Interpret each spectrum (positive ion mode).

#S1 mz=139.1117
139.112 100 precursor
95.085 43 C7H11+ loss of C2H4O
93.070 43 C7H9+ loss of C2H6O
69.070 42 C5H9+ loss of C4H6O
121.101 41
81.070 40 C6H9+ loss of C3H6O
97.065 18 C6H9O+ loss of C3H6
79.054 16 C6H7+ loss of C3H8O
55.055 15 C4H7+ loss of C5H8O
83.049 12 C5H7O+ loss of C4H8
67.055 12 C5H7+ loss of C4H8O
97.101 7 C7H13+ loss of C2H2O
56.965 6
69.034 5 C4H5O+ loss of C5H10
111.117 5 C8H15+ loss of CO
55.018 4 C3H3O+ loss of C6H12
57.034 4 C3H5O+ loss of C6H10
71.049 3 C4H7O+ loss of C5H8
ID: The ion is C9H15O+. Estimated probability 1.00. tR 3.3 min.

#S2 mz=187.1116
187.112 100 precursor
145.065 32 C10H9O+ loss of C3H6
159.080 10 C11H11O+ loss of C2H4
107.049 7 C7H7O+ loss of C6H8
159.117 6 C12H15+ loss of CO
133.065 4 C9H9O+ loss of C4H6
145.101 3 C11H13+ loss of C2H2O
131.085 3 C10H11+ loss of C3H4O
146.072 2
121.065 2 C8H9O+ loss of C5H6
131.049 2 C9H7O+ loss of C4H8
169.101 1 C13H13+ loss of H2O
55.055 1 C4H7+ loss of C9H8O
117.070 1 C9H9+ loss of C4H6O
79.054 1
172.088 1
141.070 1
158.072 1
ID: The ion is C13H15O+. Estimated probability 0.99. tR 3.3 min.

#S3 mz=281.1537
107.049 100 C7H7O+ loss of C12H14O
133.065 77 C9H9O+ loss of C10H12O
147.080 41 C10H11O+ loss of C9H10O
187.112 40 C13H15O+ loss of C6H6O
121.065 9 C8H9O+ loss of C11H12O
161.096 8 C11H13O+ loss of C8H8O
281.153 7 precursor
127.111 5 C8H15O+ loss of C11H6O
159.080 5 C11H11O+ loss of C8H10O
99.044 5 C5H7O2+ loss of C14H14
145.065 5 C10H9O+ loss of C9H12O
245.154 5
263.163 4
177.091 4 C11H13O2+ loss of C8H8
173.096 4 C12H13O+ loss of C7H8O
105.070 4
71.049 4
137.096 4
ID: The ion is C19H21O2+. Estimated probability 0.98. tR 3.4 min.

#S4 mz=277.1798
277.180 100 precursor
135.080 64 C9H11O+ loss of C8H14O2
125.096 50 C8H13O+ loss of C9H12O2
107.085 42 C8H11+ loss of C9H14O3
95.086 41 C7H11+ loss of C10H14O3
159.117 39 C12H15+ loss of C5H10O3
109.065 38 C7H9O+ loss of C10H16O2
149.096 36 C10H13O+ loss of C7H12O2
99.044 35 C5H7O2+ loss of C12H18O
201.127 33 C14H17O+ loss of C3H8O2
259.169 33 C17H23O2+ loss of H2O
123.080 32 C8H11O+ loss of C9H14O2
133.101 31
93.070 28 C7H9+ loss of C10H16O3
173.132 26 C13H17+ loss of C4H8O3
121.101 26
119.085 23 C9H11+ loss of C8H14O3
219.138 22 C14H19O2+ loss of C3H6O
ID: The ion is C17H25O3+. Estimated probability 1.00. tR 3.4 min.

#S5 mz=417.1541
167.070 100 C9H11O3+
181.049 23 C9H9O4+
417.153 20 precursor
173.060 19 C11H9O2+
387.143 10 C21H23O7+ loss of CH2O
233.081 9 C13H13O4+ loss of C9H12O4
235.096 6 C13H15O4+ loss of C9H10O4
205.086 4
145.064 4
89.060 3
ID: The ion is C22H25O8+. Class: Furanoid lignans. Estimated probability 0.99. tR 3.4 min.

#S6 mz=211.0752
211.075 100 precursor
183.080 27 C13H11O+ loss of CO
155.085 15 C12H11+ loss of C2O2
165.070 14 C13H9+ loss of CH2O2
99.044 8
153.070 7 C12H9+ loss of C2H2O2
181.065 7 C13H9O+ loss of CH2O
153.091 6
193.065 6 C14H9O+ loss of H2O
168.057 5 C12H8O+•
55.018 3 C3H3O+ loss of C11H8O
135.080 3
109.065 3
133.101 3
193.122 2
107.086 2
141.070 2 C11H9+ loss of C3H2O2
123.080 2
ID: The ion is C14H11O2+. Estimated probability 1.00. tR 3.4 min.

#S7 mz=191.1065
191.106 100 precursor
145.101 90 C11H13+ loss of CH2O2
109.065 76 C7H9O+ loss of C5H6O
173.096 30 C12H13O+ loss of H2O
105.070 28 C8H9+ loss of C4H6O2
131.085 25 C10H11+ loss of C2H4O2
133.101 20
163.111 16 C11H15O+ loss of CO
119.085 15 C9H11+ loss of C3H4O2
147.117 15 C11H15+ loss of CO2
173.132 14
149.096 13 C10H13O+ loss of C2H2O
107.085 13 C8H11+ loss of C4H4O2
163.076 12 C10H11O2+ loss of C2H4
131.049 10 C9H7O+ loss of C3H8O
133.065 10 C9H9O+ loss of C3H6O
107.049 9 C7H7O+ loss of C5H8O
121.101 8
ID: The ion is C12H15O2+. Estimated probability 1.00. tR 3.4 min.

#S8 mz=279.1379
279.138 100 precursor
237.091 33 C16H13O2+ loss of C3H6
261.127 32 C19H17O+ loss of H2O
223.075 16 C15H11O2+ loss of C4H8
211.075 8 C14H11O2+ loss of C5H8
251.107 7 C17H15O2+ loss of C2H4
219.081 7 C16H11O+ loss of C3H8O
233.096 6 C17H13O+ loss of C2H6O
223.110 5
205.065 4 C15H9O+ loss of C4H10O
251.143 4 C18H19O+ loss of CO
199.075 3 C13H11O2+ loss of C6H8
250.099 3
107.049 3 C7H7O+ loss of C12H12O
81.070 3 C6H9+ loss of C13H10O2
238.099 3
225.091 3 C15H13O2+ loss of C4H6
209.096 2 C15H13O+ loss of C4H6O
ID: The ion is C19H19O2+. Estimated probability 1.00. tR 3.4 min.

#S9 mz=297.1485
133.065 100 C9H9O+ loss of C10H12O2
237.091 46 C16H13O2+ loss of C3H8O
107.049 42 C7H7O+ loss of C12H14O2
279.138 39 C19H19O2+ loss of H2O
261.127 20 C19H17O+ loss of 2 H2O
211.075 17 C14H11O2+ loss of C5H10O
223.076 15 C15H11O2+ loss of C4H10O
297.146 14 precursor
99.080 11 C6H11O+ loss of C13H10O2
223.111 9 C16H15O+ loss of C3H6O2
105.070 7 C8H9+ loss of C11H12O3
251.106 6 C17H15O2+ loss of C2H6O
199.075 6 C13H11O2+ loss of C6H10O
219.080 6 C16H11O+ loss of C3H10O2
251.142 6 C18H19O+ loss of CH2O2
221.096 6 C16H13O+ loss of C3H8O2
233.096 5 C17H13O+ loss of C2H8O2
191.106 5 C12H15O2+ loss of C7H6O
ID: The ion is C19H21O3+. Class: Diarylheptanoids. Estimated probability 1.00. tR 3.4 min.

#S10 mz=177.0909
133.065 100 C9H9O+ loss of C2H4O
105.070 12 C8H9+ loss of C3H4O2
107.049 12 C7H7O+ loss of C4H6O
177.091 11 precursor
149.096 3
131.085 3
106.041 3
159.081 3
121.065 3
149.060 2
135.080 2
91.054 2
ID: The ion is C11H13O2+. Estimated probability 1.00. tR 3.4 min.

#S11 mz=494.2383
107.049 100 C7H7O+
133.065 65 C9H9O+
297.148 20 C19H21O3+ loss of C6H15NO6
149.060 14 C9H9O2+
191.107 12 C12H15O2+
177.091 12 C11H13O2+
121.065 6 C8H9O+
279.138 5
144.917 4
73.009 4
75.049 3
56.000 3
ID: [M+NH4]+ of 1,7-bis(4-hydroxyphenyl)-5-[(2R,3R,4S,5S,6R)-3,4,5-trihydroxy-6-(hydroxymethyl)oxan-2-yl]oxyheptan-3-one (C25H32O9); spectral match. O=C(CCc1ccc(O)cc1)CC(CCc1ccc(O)cc1)OC1OC(CO)C(O)C(O)C1O Isomers are not excluded. Compound class: Phenylpropanoids and polyketides > Diarylheptanoids. tR 3.4 min.

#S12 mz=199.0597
140.047 100 C7H8O3+•
95.049 23 C6H7O+ loss of C3H4O4
155.070 19 C8H11O3+ loss of CO2
123.044 16 C7H7O2+ loss of C2H4O3
181.049 5 C9H9O4+ loss of H2O
125.023 3 C6H5O3+ loss of C3H6O2
ID: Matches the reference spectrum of Syringic acid. Formula C9H10O5, ion [M+H]+, structure COc1cc(C(=O)O)cc(OC)c1O. (Benzenoids > Benzene and substituted derivatives). tR 3.5 min.

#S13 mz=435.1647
181.049 100 C9H9O4+
233.081 79 C13H13O4+
167.070 56 C9H11O3+
417.154 23 C22H25O8+ loss of H2O
107.049 15 C7H7O+
187.075 10 C12H11O2+
263.091 9 C14H15O5+ loss of C8H12O4
221.081 9 C12H13O4+
201.055 8 C12H9O3+
387.145 7 C21H23O7+ loss of CH4O2
205.086 6 C12H13O3+
173.060 5 C11H9O2+
218.057 5
127.039 5 C6H7O3+
251.091 4 C13H15O5+ loss of C9H12O4
145.065 4 C10H9O+
219.101 4 C13H15O3+
367.122 4
ID: Ion C22H27O9+, likely [M+H]+ of C22H26O9; structure open. Class: Furanoid lignans. Estimated probability 0.99. tR 3.5 min.
Possible structures for C22H26O9 [M+H]+ (probability): 45% Ciwujiatone, COc1cc(C(=O)C2COC(c3cc(OC)c(O)c(OC)c3)C2CO)cc(OC)c1O; 3% COc1cc(C2OCC3C2COC3(O)c2cc(OC)c(O)c(OC)c2)cc(OC)c1O (in silico); 52% something else

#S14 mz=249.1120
249.112 100 precursor
159.080 28 C11H11O+ loss of C3H6O3
187.075 21 C12H11O2+ loss of C2H6O2
131.085 17 C10H11+ loss of C4H6O4
189.091 12 C12H13O2+ loss of C2H4O2
204.078 12 C12H12O3+•
129.070 10 C10H9+ loss of C4H8O4
161.096 9 C11H13O+ loss of C3H4O3
231.102 8 C14H15O3+ loss of H2O
157.065 7 C11H9O+ loss of C3H8O3
171.080 6 C12H11O+ loss of C2H6O3
221.117 4 C13H17O3+ loss of CO
143.085 4 C11H11+ loss of C3H6O4
191.106 4 C12H15O2+ loss of C2H2O2
170.072 4 C12H10O+•
216.078 4 C13H12O3+•
199.075 3 C13H11O2+ loss of CH6O2
145.101 3 C11H13+ loss of C3H4O4
ID: The ion is C14H17O4+. Estimated probability 1.00. tR 3.5 min.

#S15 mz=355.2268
355.227 100 precursor
337.216 99 C23H29O2+ loss of H2O
243.138 98 C16H19O2+ loss of C7H12O
291.211 58 C22H27+ loss of CH2O2 + H2O
197.132 34 C15H17+ loss of C8H14O3
301.194 26 C23H25+ loss of 3 H2O
309.221 25 C22H29O+ loss of CH2O2
209.132 25 C16H17+ loss of C7H14O3
319.204 18
269.153 14 C18H21O2+ loss of C5H10O
195.117 13 C15H15+ loss of C8H16O3
223.149 12 C17H19+ loss of C6H12O3
167.070 11 C9H11O3+ loss of C14H20
236.156 10 C18H20+•
235.147 9 C18H19+ loss of C5H12O3
295.169 9 C20H23O2+ loss of C3H8O
215.143 7 C15H19O+ loss of C8H12O2
145.101 7 C11H13+
ID: The ion is C23H31O3+. Estimated probability 1.00. tR 3.5 min.

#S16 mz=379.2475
361.237 100 C22H33O4+ loss of H2O
297.221 84 C21H29O+ loss of CH6O4
313.216 63 C21H29O2+ loss of CH6O3
315.231 48 C21H31O2+ loss of CH2O2 + H2O
279.211 46 C21H27+ loss of CH8O5
209.116 45 C12H17O3+ loss of C10H18O2
325.216 37 C22H29O2+ loss of 3 H2O
251.179 36 C19H23+ loss of C3H12O5
269.226 33 C20H29+ loss of C2H6O5
331.225 32
267.210 30 C20H27+ loss of C2H8O5
239.179 28
285.221 26 C20H29O+ loss of C2H6O4
145.101 23 C11H13+
121.101 22
199.148 21 C15H19+ loss of C7H16O5
343.227 20 C22H31O3+ loss of 2 H2O
269.192 20
ID: The ion is C22H35O5+. Estimated probability 0.99. tR 3.5 min.

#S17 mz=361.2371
297.221 100 C21H29O+ loss of CH2O2 + H2O
313.216 61 C21H29O2+ loss of CH4O2
279.210 57 C21H27+ loss of CH6O4
145.101 56 C11H13+
239.179 53 C18H23+ loss of C4H10O4
325.216 44 C22H29O2+ loss of 2 H2O
315.232 44 C21H31O2+ loss of CH2O2
251.180 41 C19H23+ loss of C3H10O4
267.211 41 C20H27+ loss of C2H6O4
361.238 38 precursor
197.132 38 C15H17+ loss of C7H16O4
171.117 35 C13H15+ loss of C9H18O4
269.225 35 C20H29+ loss of C2H4O4
121.101 33
159.117 32 C12H15+
133.101 32
199.148 32 C15H19+ loss of C7H14O4
147.117 31 C11H15+
ID: The ion is C22H33O4+. Estimated probability 1.00. Co-elutes with S16, which gives this ion as a fragment: possibly formed in the source. tR 3.5 min.

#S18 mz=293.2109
99.044 100 C5H7O2+ loss of C13H22O
149.096 98 C10H13O+ loss of C8H16O2
127.112 90 C8H15O+ loss of C10H14O2
171.117 68
125.096 67 C8H13O+ loss of C10H16O2
71.049 66 C4H7O+
107.085 58 C8H11+ loss of C10H18O3
275.200 57 C18H27O2+ loss of H2O
119.085 55 C9H11+ loss of C9H18O3
147.117 52 C11H15+ loss of C7H14O3
293.210 51 precursor
109.065 49 C7H9O+ loss of C11H20O2
109.101 47 C8H13+ loss of C10H16O3
93.070 44 C7H9+
189.127 43 C13H17O+ loss of C5H12O2
155.106 43 C9H15O2+ loss of C9H14O
133.101 40
123.080 38 C8H11O+ loss of C10H18O2
ID: The ion is C18H29O3+. Estimated probability 1.00. tR 3.5 min.

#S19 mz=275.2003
275.201 100 precursor
189.127 60 C13H17O+ loss of C5H10O
147.117 54 C11H15+ loss of C7H12O2
171.117 40 C13H15+ loss of C5H12O2
119.085 35 C9H11+ loss of C9H16O2
145.102 30 C11H13+ loss of C7H14O2
257.190 30 C18H25O+ loss of H2O
133.101 30
159.117 28 C12H15+ loss of C6H12O2
105.070 26 C8H9+ loss of C10H18O2
107.085 25 C8H11+ loss of C10H16O2
99.044 23 C5H7O2+ loss of C13H20
123.081 22 C8H11O+ loss of C10H16O
217.159 21 C15H21O+ loss of C3H6O
135.080 20 C9H11O+ loss of C9H16O
199.148 20 C15H19+ loss of C3H8O2
95.086 19 C7H11+ loss of C11H16O2
149.095 18 C10H13O+ loss of C8H14O
ID: The ion is C18H27O2+. Estimated probability 1.00. tR 3.5 min.

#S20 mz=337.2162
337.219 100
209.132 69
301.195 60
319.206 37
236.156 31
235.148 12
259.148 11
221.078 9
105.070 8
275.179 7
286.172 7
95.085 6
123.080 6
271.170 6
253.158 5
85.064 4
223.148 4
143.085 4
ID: Unassigned. tR 3.5 min.

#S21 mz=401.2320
401.232 100 precursor
319.205 73 C23H27O+ loss of CH6O4
337.216 71 C23H29O2+ loss of CH2O2 + H2O
383.221 70 C24H31O4+ loss of H2O
365.211 54 C24H29O3+ loss of 2 H2O
355.226 45 C23H31O3+ loss of CH2O2
301.195 36 C23H25+ loss of CH8O5
347.200 19 C24H27O2+ loss of 3 H2O
209.132 18 C16H17+ loss of C8H16O5
195.117 11 C15H15+
197.132 11 C15H17+
143.085 9 C11H11+
111.080 9 C7H11O+
291.209 8
225.127 8 C16H17O+ loss of C8H16O4
227.143 8 C16H19O+ loss of C8H14O4
183.117 7 C14H15+
241.159 7 C17H21O+ loss of C7H12O4
ID: The ion is C24H33O5+. Class: Steroids and steroid derivatives. Estimated probability 1.00. tR 3.5 min.

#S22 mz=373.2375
337.216 100 C23H29O2+ loss of 2 H2O
355.227 65 C23H31O3+ loss of H2O
319.205 40 C23H27O+ loss of 3 H2O
373.238 34 precursor
277.159 21 C20H21O+ loss of C3H12O3
213.127 18 C15H17O+ loss of C8H16O3
301.195 16 C23H25+ loss of H8O4
295.169 16 C20H23O2+ loss of C3H10O2
105.070 12 C8H9+
313.181 12 C20H25O3+ loss of C3H8O
227.143 12 C16H19O+ loss of C7H14O3
161.096 12 C11H13O+
231.138 11 C15H19O2+ loss of C8H14O2
225.127 11 C16H17O+ loss of C7H16O3
201.128 9 C14H17O+ loss of C9H16O3
209.133 7 C16H17+ loss of C7H16O4
215.143 7 C15H19O+ loss of C8H14O3
123.080 7 C8H11O+
ID: The ion is C23H33O4+. Estimated probability 0.99. tR 3.5 min.
Possible structures (probability): 6% C=C(CCCO)C1(O)CCC2C3CCC45CC(=O)CCC4(O5)C3=CCC21C as [M+H]+; 4% CC(CC#CC1CC1)C(O)C=CC1C(O)CC(=O)C1CCCCCCC(=O)O as [M+H-H2O]+; 90% something else

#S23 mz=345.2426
327.232 100 C22H31O2+ loss of H2O
253.195 69 C19H25+ loss of C3H8O3
345.244 56 precursor
271.206 43 C19H27O+ loss of C3H6O2
121.101 36
145.101 34 C11H13+
159.116 34 C12H15+ loss of C10H18O3
133.101 31
147.117 28 C11H15+ loss of C11H18O3
309.222 26 C22H29O+ loss of 2 H2O
173.132 25 C13H17+ loss of C9H16O3
281.225 23 C21H29+ loss of CH2O2 + H2O
299.235 21
107.085 19 C8H11+
81.070 19 C6H9+
119.085 18 C9H11+
95.085 17 C7H11+
161.133 17 C12H17+ loss of C10H16O3
ID: The ion is C22H33O3+. Estimated probability 1.00. tR 3.5 min.
Possible structures (probability): 17% Dinorhyocholic acid, CC(C(=O)O)C1CCC2C3C(O)C(O)C4CC(O)CCC4(C)C3CCC12C as [M+H-2H2O]+; 9% CC1C(=O)OC2CC3C4CCC5CC6OC6CC5(C)C4CCC3(C)C21 as [M+H]+; 7% CC1C(=O)OC2CC3C4CCC5CC(O)C(O)CC5(C)C4CCC3(C)C21 as [M+H-H2O]+; 4% CC(C(=O)O)C1CCC2C3CC(=O)C45CC4CCC5(C)C3CCC12C as [M+H]+; 4% CC1C(=O)OC2CC3C4CCC5CC(=O)CCC5(C)C4CCC3(C)C21 as [M+H]+; 59% something else

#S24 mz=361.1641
181.086 100 C10H13O3+ loss of C10H12O3
189.091 76 C12H13O2+ loss of C8H12O4
167.070 62 C9H11O3+ loss of C11H14O3
361.162 46 precursor
285.112 28 C17H17O4+ loss of C3H8O2
161.060 26 C10H9O2+
163.075 24 C10H11O2+ loss of C10H14O4
151.075 20 C9H11O2+
157.065 19 C11H9O+
107.049 19 C7H7O+
153.054 16 C8H9O3+
257.118 16 C16H17O3+ loss of C4H8O3
121.065 16 C8H9O+
129.070 14 C10H9+
283.096 14 C17H15O4+ loss of C3H10O2
315.123 14 C18H19O5+ loss of C2H6O
137.060 14 C8H9O2+
177.091 14 C11H13O2+ loss of C9H12O4
ID: The ion is C20H25O6+. Estimated probability 1.00. tR 3.5 min.

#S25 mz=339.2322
339.232 100 precursor
143.085 74 C11H11+ loss of C12H20O2
321.221 38 C23H29O+ loss of H2O
197.132 36 C15H17+ loss of C8H14O2
209.132 31 C16H17+ loss of C7H14O2
303.210 27 C23H27+ loss of 2 H2O
211.148 19 C16H19+ loss of C7H12O2
145.101 16 C11H13+ loss of C12H18O2
183.117 14 C14H15+ loss of C9H16O2
169.101 13 C13H13+ loss of C10H18O2
157.101 12 C12H13+ loss of C11H18O2
95.086 10 C7H11+
207.117 9 C16H15+ loss of C7H16O2
171.117 9 C13H15+ loss of C10H16O2
185.132 9 C14H17+ loss of C9H14O2
199.148 9 C15H19+ loss of C8H12O2
107.085 8 C8H11+
81.070 8 C6H9+
ID: The ion is C23H31O2+. Estimated probability 1.00. tR 3.6 min.

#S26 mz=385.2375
339.232 100 C23H31O2+ loss of CH2O2
321.221 54 C23H29O+ loss of CH2O2 + H2O
385.238 40 precursor
367.227 30 C24H31O3+ loss of H2O
349.216 25 C24H29O2+ loss of 2 H2O
303.211 23 C23H27+ loss of CH6O4
209.132 15 C16H17+ loss of C8H16O4
197.133 12 C15H17+ loss of C9H16O4
145.101 10 C11H13+
143.085 10 C11H11+
211.148 9 C16H19+ loss of C8H14O4
199.148 9 C15H19+ loss of C9H14O4
207.117 8 C16H15+ loss of C8H18O4
107.086 7 C8H11+
185.132 7 C14H17+
183.116 6 C14H15+
227.143 6 C16H19O+ loss of C8H14O3
119.086 6 C9H11+
ID: The ion is C24H33O4+. Class: Steroids and steroid derivatives. Estimated probability 1.00. tR 3.6 min.

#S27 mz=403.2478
339.232 100 C23H31O2+ loss of CH2O2 + H2O
357.242 55 C23H33O3+ loss of CH2O2
321.221 45 C23H29O+ loss of CH6O4
303.210 21 C23H27+ loss of CH8O5
403.248 19 precursor
385.236 18 C24H33O4+ loss of H2O
367.226 17 C24H31O3+ loss of 2 H2O
349.216 16 C24H29O2+ loss of 3 H2O
209.132 15 C16H17+ loss of C8H18O5
197.132 14 C15H17+
145.101 14 C11H13+
199.148 10 C15H19+
211.148 10 C16H19+ loss of C8H16O5
341.247 9 C23H33O2+ loss of CH2O3
143.086 9 C11H11+
227.143 8 C16H19O+ loss of C8H16O4
183.117 8 C14H15+
185.132 7 C14H17+
ID: Ion C24H35O5+, likely [M+H]+ of C24H34O5; structure open. Class: Steroids and steroid derivatives. Estimated probability 0.90. tR 3.6 min.
Possible structures for C24H34O5 [M+H]+ (probability): 8% CC(CCC(=O)O)C1CCC2C3CC(=O)C4CC(=O)CCC4(C)C3CC(=O)C12C; 6% Dehydrocholic acid, CC(CCC(=O)O)C1CCC2C3C(=O)CC4CC(=O)CCC4(C)C3CC(=O)C12C; 86% something else

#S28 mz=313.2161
239.179 100 C18H23+ loss of C3H6O2
313.216 81 precursor
145.101 28 C11H13+ loss of C10H16O2
295.205 21 C21H27O+ loss of H2O
119.085 13 C9H11+ loss of C12H18O2
143.085 13 C11H11+ loss of C10H18O2
133.101 12
267.211 12 C20H27+ loss of CH2O2
147.117 11 C11H15+ loss of C10H14O2
121.101 10
237.164 10 C18H21+ loss of C3H8O2
159.117 9 C12H15+ loss of C9H14O2
93.070 9 C7H9+
107.085 9 C8H11+
199.148 8 C15H19+ loss of C6H10O2
131.085 8 C10H11+ loss of C11H18O2
277.195 7 C21H25+ loss of 2 H2O
197.132 7 C15H17+ loss of C6H12O2
ID: The ion is C21H29O2+. Estimated probability 0.99. tR 3.6 min.

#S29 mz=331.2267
239.179 100 C18H23+ loss of C3H8O3
313.216 73 C21H29O2+ loss of H2O
145.101 26 C11H13+ loss of C10H18O3
257.190 21 C18H25O+ loss of C3H6O2
331.227 16 precursor
151.075 15 C9H11O2+ loss of C12H20O
119.085 14 C9H11+
133.101 13
295.205 11 C21H27O+ loss of 2 H2O
143.085 11 C11H11+ loss of C10H20O3
147.117 10 C11H15+ loss of C10H16O3
121.101 9
137.060 9 C8H9O2+ loss of C13H22O
267.210 9 C20H27+ loss of CH2O2 + H2O
237.164 9 C18H21+ loss of C3H10O3
217.122 8 C14H17O2+ loss of C7H14O
159.117 8 C12H15+ loss of C9H16O3
199.148 8 C15H19+ loss of C6H12O3
ID: The ion is C21H31O3+. Estimated probability 0.98. tR 3.6 min.
Possible structures for C21H32O4 [M+H-H2O]+ (probability): 24% CC(C(=O)O)C1CCC2C(=CC=C3CC(O)CC(O)C3)CCCC21C; 76% something else

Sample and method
Source given for the study: environmental samples
Instrument: Q Exactive
Sample: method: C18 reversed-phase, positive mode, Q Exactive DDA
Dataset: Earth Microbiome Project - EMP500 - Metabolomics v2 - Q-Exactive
